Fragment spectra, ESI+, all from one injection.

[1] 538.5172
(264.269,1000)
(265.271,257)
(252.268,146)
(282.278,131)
Lipid: Cer 18:1;O2/16:0 (C34H67NO3, [M+H]+). Double-bond positions are not determined. Elutes at 562 s.
Annotated peaks: 252.268 C17H34N+ | 264.269 C18H34N+ | 282.278 C18H36NO+

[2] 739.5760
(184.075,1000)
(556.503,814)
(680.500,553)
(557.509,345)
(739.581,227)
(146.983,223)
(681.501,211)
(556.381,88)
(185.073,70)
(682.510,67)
The ion is C40H81N2NaO6P+. Elutes at 446 s.
Annotated peaks: 146.983 C2H5NaO4P+ | 680.500 C37H72NNaO6P+ (C3H9N lost) | 739.581 C40H81N2NaO6P+ precursor

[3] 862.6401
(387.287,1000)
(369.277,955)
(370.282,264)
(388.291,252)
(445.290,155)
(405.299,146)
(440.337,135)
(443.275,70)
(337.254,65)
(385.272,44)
The ion is C50H88NO10+. This ion alone may not settle the call. Elutes at 338 s.
Annotated peaks: 337.254 C24H33O+ | 369.277 C25H37O2+ | 385.272 C25H37O3+ | 387.287 C25H39O3+ | 405.299 C25H41O4+ | 440.337 C25H46NO5+ | 443.275 C34H35+ | 445.290 C34H37+

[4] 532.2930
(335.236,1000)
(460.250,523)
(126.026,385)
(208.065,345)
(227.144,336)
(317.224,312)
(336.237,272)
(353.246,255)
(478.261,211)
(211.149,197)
Ion C26H46NO8S+, likely [M+H]+ of C26H45NO8S; structure open. Likely class: Steroids and steroid derivatives. Elutes at 227 s.
Annotated peaks: 208.065 C7H14NO4S+ | 211.149 C16H19+ | 227.144 C16H19O+ | 335.236 C24H31O+ | 353.246 C24H33O2+

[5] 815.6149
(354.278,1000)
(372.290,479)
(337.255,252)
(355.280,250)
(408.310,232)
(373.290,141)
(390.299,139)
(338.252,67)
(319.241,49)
The ion is C48H83N2O8+. Elutes at 276 s.
Candidates for C24H41NO4 [2M+H]+, with the chance of each: CC(CCC(N)=O)C1CCC2C3C(O)CC4CC(O)CCC4(C)C3CC(O)C12C: 30% | none of these: 70%
Annotated peaks: 337.255 C24H33O+ | 372.290 C24H38NO2+ | 373.290 C28H37+ | 408.310 C24H42NO4+

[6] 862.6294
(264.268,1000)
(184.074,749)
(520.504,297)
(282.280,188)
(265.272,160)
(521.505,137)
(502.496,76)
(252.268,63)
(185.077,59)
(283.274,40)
[M+H]+ of PC 42:6, C50H88NO8P (rule-based lipid annotation). Sum composition; the individual chains are not resolved. Elutes at 498 s.
Annotated peaks: 184.074 C5H15NO4P+ | 252.268 C17H34N+ | 264.268 C18H34N+ | 282.280 C18H36NO+ | 502.496 C34H64NO+

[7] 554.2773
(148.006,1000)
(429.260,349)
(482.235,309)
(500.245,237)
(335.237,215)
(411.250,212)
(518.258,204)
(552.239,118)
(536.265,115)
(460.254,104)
Ion C26H45NNaO8S+, likely [M+Na]+ of C26H45NO8S; structure open. Likely class: Steroids and steroid derivatives. Elutes at 213 s.
Candidates for C26H45NO8S [M+Na]+, with the chance of each: CC(CCC(=O)NCCS(=O)(=O)O)C1CCC2C3C(O)C(O)C4CC(O)CCC4(C)C3CC(O)C12C (in silico): 8% | CC(CCC(=O)NCCS(=O)(=O)O)C1CCC2C3C(O)CC4C(O)C(O)CCC4(C)C3CC(O)C12C: 4% | none of these: 88%
Annotated peaks: 148.006 C4H6NO3S+ | 429.260 C24H38NaO5+ | 536.265 C26H43NNaO7S+ (H2O lost)

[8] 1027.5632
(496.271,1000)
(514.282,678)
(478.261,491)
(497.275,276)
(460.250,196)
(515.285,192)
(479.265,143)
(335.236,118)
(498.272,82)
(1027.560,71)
The ion is C52H87N2O14S2+. Likely class: Steroids and steroid derivatives. Elutes at 236 s.

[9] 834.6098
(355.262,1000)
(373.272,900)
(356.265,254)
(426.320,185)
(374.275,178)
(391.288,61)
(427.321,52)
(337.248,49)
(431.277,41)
The ion is C48H84NO10+. Likely class: Steroids and steroid derivatives. Elutes at 299 s.
Annotated peaks: 355.262 C24H35O2+ | 373.272 C24H37O3+

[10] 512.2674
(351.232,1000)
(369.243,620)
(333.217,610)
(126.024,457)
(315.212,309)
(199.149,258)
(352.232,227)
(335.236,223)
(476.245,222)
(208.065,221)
The ion is C26H42NO7S+. Likely class: Steroids and steroid derivatives. Elutes at 222 s.
Annotated peaks: 199.149 C15H19+ | 208.065 C7H14NO4S+ | 315.212 C24H27+ | 335.236 C24H31O+ | 351.232 C24H31O2+ | 369.243 C24H33O3+ | 476.245 C26H38NO5S+ (2 H2O lost)

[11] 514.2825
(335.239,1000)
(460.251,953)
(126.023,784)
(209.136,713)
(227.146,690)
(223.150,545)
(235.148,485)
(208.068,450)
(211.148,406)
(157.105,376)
[M+H]+ of C26H43NO7S; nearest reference CC(CCC(=O)NCCS(=O)(=O)O)C1CCC2C3C(O)CC4CC(=O)CCC4(C)C3CC(O)C12C, or a close isomer. Elutes at 214 s.
Annotated peaks: 126.023 C2H8NO3S+ | 157.105 C9H17S+ | 209.136 C13H21S+ | 211.148 C16H19+ | 223.150 C17H19+ | 227.146 C13H23OS+ | 235.148 C18H19+ | 335.239 C24H31O+ | 460.251 C26H38NO4S+ (3 H2O lost)

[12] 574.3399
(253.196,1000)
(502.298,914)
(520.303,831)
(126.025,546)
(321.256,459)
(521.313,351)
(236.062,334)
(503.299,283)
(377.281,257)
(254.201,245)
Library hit: CC(CCC(O)C(C)C(=O)NCCS(=O)(=O)O)C1CCC2C3C(O)CC4CC(O)CCC4(C)C3CC(O)C12C; C29H51NO8S; [M+H]+. Elutes at 264 s.
Annotated peaks: 253.196 C19H25+ | 521.313 C26H49O8S+ (C3H3N lost)

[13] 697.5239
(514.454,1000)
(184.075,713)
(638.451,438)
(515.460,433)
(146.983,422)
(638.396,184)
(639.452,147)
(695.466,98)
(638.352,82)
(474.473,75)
Ion C37H75N2NaO6P+, likely [M+Na]+ of C37H75N2O6P; structure open. Elutes at 484 s.
Annotated peaks: 638.451 C34H66NNaO6P+ (C3H9N lost)

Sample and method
Source given for the study: animalia
Instrument: maXis
Preparation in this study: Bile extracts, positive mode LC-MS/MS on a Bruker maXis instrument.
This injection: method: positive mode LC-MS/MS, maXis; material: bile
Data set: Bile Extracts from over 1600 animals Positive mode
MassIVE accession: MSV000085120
